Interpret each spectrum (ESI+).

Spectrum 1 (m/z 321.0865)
m/z=247.0870, i=1000, ann=C16H11N2O+ / m/z=248.0903, i=188 / m/z=257.0713, i=67, ann=C17H9N2O+ / m/z=275.0830, i=49, ann=C17H11N2O2+ / m/z=303.0764, i=205, ann=C18H11N2O3+ / m/z=304.0798, i=49 / m/z=321.0877, i=404, ann=C18H13N2O4+ precursor
-> C18H13N2O4+; most likely C18H12N2O4 as [M+H]+. No structure assigned. RT 452 s.

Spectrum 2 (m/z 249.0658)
m/z=121.0288, i=31, ann=C7H5O2+ / m/z=130.0288, i=387 / m/z=131.0323, i=50 / m/z=146.0235, i=41 / m/z=166.0649, i=18, ann=C12H8N+ / m/z=221.0710, i=117, ann=C14H9N2O+ / m/z=222.0743, i=18 / m/z=249.0659, i=1000, ann=C15H9N2O2+ precursor
-> Tryptanthrin, C15H8N2O2, [M+H]+, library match (level 2). SMILES c1cccc2c1-n1c(nc3ccccc3c1=O)C2=O. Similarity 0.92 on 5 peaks. RT 478 s.

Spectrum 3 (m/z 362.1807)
m/z=69.0340, i=741, ann=C4H5O+ / m/z=70.0376, i=55 / m/z=87.0445, i=146, ann=C4H7O2+ / m/z=155.0703, i=1000, ann=C8H11O3+ / m/z=156.0731, i=89 / m/z=173.0814, i=163, ann=C8H13O4+ / m/z=241.1077, i=272, ann=C12H17O5+ / m/z=242.1098, i=38 /
m/z=259.1180, i=280, ann=C12H19O6+ / m/z=260.1194, i=38 / m/z=345.1548, i=583, ann=C16H25O8+ / m/z=346.1574, i=105 / m/z=362.1805, i=110, ann=C16H28NO8+ precursor
-> C16H28NO8+; most likely C16H24O8 as [M+NH4]+. No structure assigned. RT 482 s.
Possible structures for C16H24O8 [M+NH4]+ (probability): 48% CC1CC(=O)OC(C)CC(=O)OC(C)CC(=O)OC(C)CC(=O)O1; 3% CC=CC(=O)OC(C)CC(=O)OC(C)CC(=O)OC(C)CC(=O)O (in silico); 49% none of these

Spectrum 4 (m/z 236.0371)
m/z=109.0108, i=157, ann=C6H5S+ / m/z=137.0056, i=44, ann=C7H5OS+ / m/z=162.0376, i=84, ann=C9H8NS+ / m/z=190.0318, i=1000, ann=C10H8NOS+ / m/z=191.0355, i=113 / m/z=218.0267, i=51, ann=C11H8NO2S+ / m/z=236.0372, i=477, ann=C11H10NO3S+ precursor
-> C11H10NO3S+; most likely C11H9NO3S as [M+H]+. No structure assigned. RT 346 s.
Possible structures for C11H9NO3S [M+H]+ (probability): 16% 2-(4-hydroxy-2-phenyl-1,3-thiazol-5-yl)acetic acid, O=C(O)Cc1sc(-c2ccccc2)nc1O; 3% Cc1sc(-c2ccccc2O)nc1C(=O)O (in silico); 3% O=C(c1ccccc1)C(O)c1nc(O)cs1 (in silico); 78% none of these

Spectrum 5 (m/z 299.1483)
m/z=69.0340, i=318, ann=C4H5O+ / m/z=81.0341, i=36 / m/z=83.0496, i=223, ann=C5H7O+ / m/z=85.0288, i=233, ann=C4H5O2+ / m/z=87.0443, i=65, ann=C4H7O2+ / m/z=91.0551, i=144, ann=C7H7+ / m/z=99.0444, i=100, ann=C5H7O2+ / m/z=103.0390, i=82, ann=C4H7O3+ /
m/z=105.0697, i=88, ann=C8H9+ / m/z=107.0857, i=1000, ann=C8H11+ / m/z=108.0889, i=70 / m/z=111.0445, i=216, ann=C6H7O2+ / m/z=119.0859, i=43, ann=C9H11+ / m/z=129.0544, i=442, ann=C6H9O3+ / m/z=130.0573, i=38 / m/z=135.0805, i=1000, ann=C9H11O+ /
m/z=136.0836, i=103 / m/z=147.0654, i=313, ann=C6H11O4+ / m/z=165.0759, i=240, ann=C6H13O5+ / m/z=166.0802, i=40
-> C15H23O6+; most likely C15H22O6 as [M+H]+. No structure assigned. RT 301 s.
Possible structures for C15H22O6 [M+H]+ (probability): 14% Cc1ccc(C2OCC(O)C(C(O)C(O)CO)O2)cc1C; 11% Cc1ccc(C2OC(CO)C(O)C(C(O)CO)O2)cc1C; 5% Cc1ccc(C2OCC(O)C(C(O)C(O)CO)O2)c(C)c1; 70% none of these

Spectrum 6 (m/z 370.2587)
m/z=79.0549, i=91, ann=C6H7+ / m/z=81.0705, i=89, ann=C6H9+ / m/z=90.0557, i=453, ann=C3H8NO2+ / m/z=91.0548, i=108, ann=C7H7+ / m/z=93.0703, i=132, ann=C7H9+ / m/z=95.0860, i=86, ann=C7H11+ / m/z=105.0701, i=76, ann=C8H9+ / m/z=107.0861, i=159, ann=C8H11+ /
m/z=111.0814, i=65, ann=C7H11O+ / m/z=119.0864, i=66, ann=C9H11+ / m/z=121.1017, i=239, ann=C9H13+ / m/z=131.0862, i=55, ann=C10H11+ / m/z=133.1020, i=52, ann=C10H13+ / m/z=135.1170, i=124, ann=C10H15+ / m/z=147.1174, i=126, ann=C11H15+ / m/z=245.1899, i=48, ann=C17H25O+ /
m/z=263.2005, i=370, ann=C17H27O2+ / m/z=334.2378, i=402, ann=C20H32NO3+ / m/z=335.2417, i=93 / m/z=352.2480, i=1000, ann=C20H34NO4+ / m/z=353.2522, i=201 / m/z=370.2590, i=130, ann=C20H36NO5+ precursor
-> Ion formula C20H36NO5+; adduct and structure open. RT 587 s.

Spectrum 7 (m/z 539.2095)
m/z=109.0260, i=9 / m/z=195.0627, i=413, ann=C8H12NaO4+ / m/z=196.0670, i=33 / m/z=281.0998, i=810, ann=C12H18NaO6+ / m/z=282.1031, i=89 / m/z=367.1367, i=333, ann=C16H24NaO8+ / m/z=368.1409, i=52 / m/z=453.1719, i=92 /
m/z=454.1775, i=21 / m/z=539.2091, i=1000, ann=C24H36NaO12+ precursor
-> Ion formula C24H36NaO12+; adduct and structure open. RT 618 s.

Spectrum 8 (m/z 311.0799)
m/z=68.0500, i=17, ann=C4H6N+ / m/z=80.0500, i=27, ann=C5H6N+ / m/z=92.0499, i=389, ann=C6H6N+ / m/z=93.0544, i=34 / m/z=108.0445, i=605, ann=C6H6NO+ / m/z=109.0475, i=36 / m/z=126.0658, i=16, ann=C5H8N3O+ / m/z=127.0508, i=42, ann=C5H7N2O2+ /
m/z=141.0531, i=33 / m/z=154.0614, i=94, ann=C6H8N3O2+ / m/z=155.0703, i=44, ann=C8H11O3+ / m/z=156.0114, i=280, ann=C6H6NO2S+ / m/z=156.0767, i=852, ann=C6H10N3O2+ / m/z=157.0155, i=25 / m/z=157.0801, i=56 / m/z=173.0582, i=69 /
m/z=174.0580, i=25 / m/z=194.0431, i=18 / m/z=218.0235, i=52, ann=C6H8N3O4S+ / m/z=230.0798, i=52 / m/z=245.1041, i=46, ann=C12H13N4O2+ / m/z=311.0807, i=1000, ann=C12H15N4O4S+ precursor
-> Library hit: Sulfadimethoxine; C12H14N4O4S; [M+H]+; COc1cc(NS(=O)(=O)c2ccc(N)cc2)nc(OC)n1. Alternative with the same formula: Sulfadoxine (COc1ncnc(NS(=O)(=O)c2ccc(N)cc2)c1OC). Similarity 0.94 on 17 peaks. RT 365 s.

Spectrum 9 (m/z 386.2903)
m/z=81.0701, i=86, ann=C6H9+ / m/z=95.0859, i=78, ann=C7H11+ / m/z=97.1022, i=52, ann=C7H13+ / m/z=106.0504, i=1000, ann=C3H8NO3+ / m/z=175.0156, i=231 / m/z=331.1315, i=178 / m/z=368.2792, i=82, ann=C21H38NO4+ / m/z=386.2896, i=345, ann=C21H40NO5+ precursor
-> Ion formula C21H40NO5+; adduct and structure open. RT 604 s.

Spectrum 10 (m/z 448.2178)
m/z=69.0341, i=713, ann=C4H5O+ / m/z=70.0375, i=40 / m/z=87.0448, i=116, ann=C4H7O2+ / m/z=155.0706, i=1000, ann=C8H11O3+ / m/z=156.0744, i=80 / m/z=173.0811, i=124, ann=C8H13O4+ / m/z=241.1071, i=342, ann=C12H17O5+ / m/z=242.1110, i=59 /
m/z=259.1183, i=198, ann=C12H19O6+ / m/z=260.1196, i=28 / m/z=327.1441, i=89, ann=C16H23O7+ / m/z=328.1481, i=20 / m/z=345.1547, i=216, ann=C16H25O8+ / m/z=346.1566, i=31 / m/z=431.1907, i=375, ann=C20H31O10+ / m/z=432.1942, i=83 /
m/z=448.2167, i=136, ann=C20H34NO10+ precursor
-> Ion formula C20H34NO10+; adduct and structure open. Class: Carboxylic acids and derivatives. RT 588 s.

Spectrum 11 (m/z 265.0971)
m/z=93.0341, i=93, ann=C6H5O+ / m/z=118.0653, i=219, ann=C8H8N+ / m/z=120.0447, i=1000, ann=C7H6NO+ / m/z=121.0473, i=114 / m/z=148.0396, i=778, ann=C8H6NO2+ / m/z=149.0424, i=53 / m/z=247.0870, i=83, ann=C16H11N2O+ / m/z=265.0972, i=765, ann=C16H13N2O2+ precursor
-> C16H13N2O2+; most likely C16H12N2O2 as [M+H]+. No structure assigned. RT 459 s.
Possible structures for C16H12N2O2 [M+H]+ (probability): 45% O=C1Nc2ccccc2C(=O)N2c3ccccc3CC12; 4% 2-hydroxy-2-(1H-indol-3-yl)-1H-indol-3-one, O=C1c2ccccc2NC1(O)c1c[nH]c2ccccc12; 51% none of these

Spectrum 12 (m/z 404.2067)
m/z=69.0346, i=45, ann=C4H5O+ / m/z=83.0496, i=43, ann=C5H7O+ / m/z=85.0294, i=28 / m/z=91.0553, i=27 / m/z=93.0703, i=165, ann=C7H9+ / m/z=99.0451, i=24 / m/z=105.0703, i=1000, ann=C8H9+ / m/z=106.0732, i=73 /
m/z=111.0445, i=44, ann=C6H7O2+ / m/z=119.0497, i=129, ann=C8H7O+ / m/z=121.0654, i=504, ann=C8H9O+ / m/z=122.0680, i=37 / m/z=129.0556, i=86, ann=C6H9O3+ / m/z=147.0659, i=89, ann=C6H11O4+ / m/z=267.1230, i=107, ann=C14H19O5+ / m/z=387.1799, i=167, ann=C22H27O6+ /
m/z=388.1840, i=29
-> Ion formula C22H30NO6+; adduct and structure open. RT 543 s.

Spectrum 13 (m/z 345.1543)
m/z=69.0341, i=631, ann=C4H5O+ / m/z=87.0446, i=148, ann=C4H7O2+ / m/z=155.0705, i=1000, ann=C8H11O3+ / m/z=156.0739, i=84 / m/z=173.0805, i=163, ann=C8H13O4+ / m/z=241.1068, i=114, ann=C12H17O5+ / m/z=259.1175, i=89, ann=C12H19O6+ / m/z=345.1541, i=45, ann=C16H25O8+ precursor
-> Ion formula C16H25O8+; adduct and structure open. RT 482 s.

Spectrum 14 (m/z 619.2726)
m/z=321.1306, i=1000, ann=C15H22NaO6+ / m/z=322.1343, i=128 / m/z=393.9695, i=54 / m/z=475.9961, i=48 / m/z=540.0065, i=93
-> Ion formula C30H44NaO12+; adduct and structure open. RT 312 s.

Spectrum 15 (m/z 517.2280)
m/z=69.0341, i=643, ann=C4H5O+ / m/z=70.0380, i=26 / m/z=87.0444, i=71, ann=C4H7O2+ / m/z=155.0704, i=1000, ann=C8H11O3+ / m/z=156.0736, i=67 / m/z=173.0817, i=115, ann=C8H13O4+ / m/z=241.1072, i=264, ann=C12H17O5+ / m/z=242.1104, i=38 /
m/z=259.1182, i=136, ann=C12H19O6+ / m/z=327.1441, i=106, ann=C16H23O7+ / m/z=345.1540, i=107, ann=C16H25O8+ / m/z=431.1902, i=33 / m/z=517.2247, i=36, ann=C24H37O12+ precursor
-> C24H37O12+; most likely C24H36O12 as [M+H]+. No structure assigned. RT 618 s.
Possible structures (probability): 49% CC1CC(=O)OC(C)CC(=O)OC(C)CC(=O)OC(C)CC(=O)OC(C)CC(=O)OC(C)CC(=O)O1 as [M+H]+; 13% CC(O)CC(=O)OC(C)CC(=O)OC(C)CC(=O)OC(C)CC(=O)OC(C)CC(=O)OC(C)CC(=O)O as [M+H-H2O]+; 3% CCC1OC(=O)C(CC)OC(=O)C(CC)OC(=O)C(CC)OC(=O)C(CC)OC(=O)C(CC)OC1=O as [M+H]+; 35% none of these

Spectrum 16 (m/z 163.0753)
m/z=91.0546, i=381, ann=C7H7+ / m/z=103.0548, i=109, ann=C8H7+ / m/z=115.0546, i=497, ann=C9H7+ / m/z=116.0600, i=86 / m/z=117.0700, i=1000, ann=C9H9+ / m/z=118.0742, i=126 / m/z=145.0649, i=130, ann=C10H9O+ / m/z=155.0601, i=45
-> C10H11O2+; most likely C10H10O2 as [M+H]+. No structure assigned. RT 416 s.

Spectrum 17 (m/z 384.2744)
m/z=72.0449, i=54, ann=C3H6NO+ / m/z=79.0550, i=70, ann=C6H7+ / m/z=81.0703, i=106, ann=C6H9+ / m/z=83.0861, i=70, ann=C6H11+ / m/z=90.0555, i=327, ann=C3H8NO2+ / m/z=91.0552, i=71, ann=C7H7+ / m/z=93.0704, i=125, ann=C7H9+ / m/z=95.0861, i=114, ann=C7H11+ /
m/z=107.0858, i=77, ann=C8H11+ / m/z=109.1019, i=43, ann=C8H13+ / m/z=119.0859, i=43, ann=C9H11+ / m/z=121.1014, i=239, ann=C9H13+ / m/z=133.1020, i=47, ann=C10H13+ / m/z=135.1171, i=161, ann=C10H15+ / m/z=147.1170, i=83, ann=C11H15+ / m/z=149.1326, i=49, ann=C11H17+ /
m/z=277.2165, i=183, ann=C18H29O2+ / m/z=348.2534, i=175, ann=C21H34NO3+ / m/z=349.2573, i=42 / m/z=366.2636, i=1000, ann=C21H36NO4+ / m/z=367.2672, i=221 / m/z=384.2739, i=125, ann=C21H38NO5+ precursor
-> Ion formula C21H38NO5+; adduct and structure open. RT 619 s.

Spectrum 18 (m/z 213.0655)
m/z=70.0656, i=54 / m/z=86.0972, i=62 / m/z=94.0294, i=53 / m/z=98.0599, i=57 / m/z=130.0651, i=72, ann=C9H8N+ / m/z=144.0450, i=83, ann=C9H6NO+ / m/z=154.0752, i=53 / m/z=158.0604, i=145, ann=C10H8NO+ /
m/z=185.0713, i=886, ann=C11H9N2O+ / m/z=186.0551, i=244, ann=C11H8NO2+ / m/z=211.1438, i=217 / m/z=213.0662, i=1000, ann=C12H9N2O2+ precursor
-> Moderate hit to 2-Amino-3H-phenoxazin-3-one, Nc1cc2nc3ccccc3oc-2cc1=O; C12H8N2O2 as [M+H]+. The formula is firmer than the structure. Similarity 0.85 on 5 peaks. RT 384 s.

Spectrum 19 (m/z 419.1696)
m/z=91.0548, i=75, ann=C7H7+ / m/z=111.0446, i=55, ann=C6H7O2+ / m/z=119.0496, i=1000, ann=C8H7O+ / m/z=120.0529, i=102 / m/z=265.1073, i=71, ann=C14H17O5+ / m/z=283.1186, i=116, ann=C14H19O6+
-> C22H27O8+; most likely C22H26O8 as [M+H]+. No structure assigned. RT 453 s.

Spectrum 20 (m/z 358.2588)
m/z=72.0449, i=95, ann=C3H6NO+ / m/z=81.0704, i=91, ann=C6H9+ / m/z=83.0864, i=111, ann=C6H11+ / m/z=90.0555, i=240, ann=C3H8NO2+ / m/z=93.0704, i=49, ann=C7H9+ / m/z=95.0861, i=114, ann=C7H11+ / m/z=97.0652, i=62, ann=C6H9O+ / m/z=97.1020, i=65, ann=C7H13+ /
m/z=105.0702, i=40 / m/z=107.0873, i=53 / m/z=109.1013, i=102, ann=C8H13+ / m/z=111.0813, i=54, ann=C7H11O+ / m/z=121.1015, i=73, ann=C9H13+ / m/z=135.1165, i=73, ann=C10H15+ / m/z=139.1128, i=55, ann=C9H15O+ / m/z=149.1324, i=51, ann=C11H17+ /
m/z=205.1956, i=79, ann=C15H25+ / m/z=269.2097, i=52 / m/z=287.2216, i=71, ann=C16H31O4+ / m/z=340.2483, i=1000, ann=C19H34NO4+ / m/z=341.2510, i=227 / m/z=358.2575, i=110, ann=C19H36NO5+ precursor
-> C19H36NO5+; most likely C19H35NO5 as [M+H]+. No structure assigned. RT 582 s.
Possible structures for C19H35NO5 [M+H]+ (probability): 17% O=C(O)CCCCCCCCCCCCCCC(=O)NCCC(=O)O (in silico); 83% none of these

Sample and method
Sample origin: Burkholderia cenocepacia
MS platform: impact II
Preparation in this study: Cultures extracted with ethyl acetate or C18 SPE; extracts analysed by UPLC-HRMS/MS on a Bruker impact II in positive mode.
Strain: J2315
Method: positive mode, impact II
Medium: M9 minimal medium
Extract: ethyl acetate
Project: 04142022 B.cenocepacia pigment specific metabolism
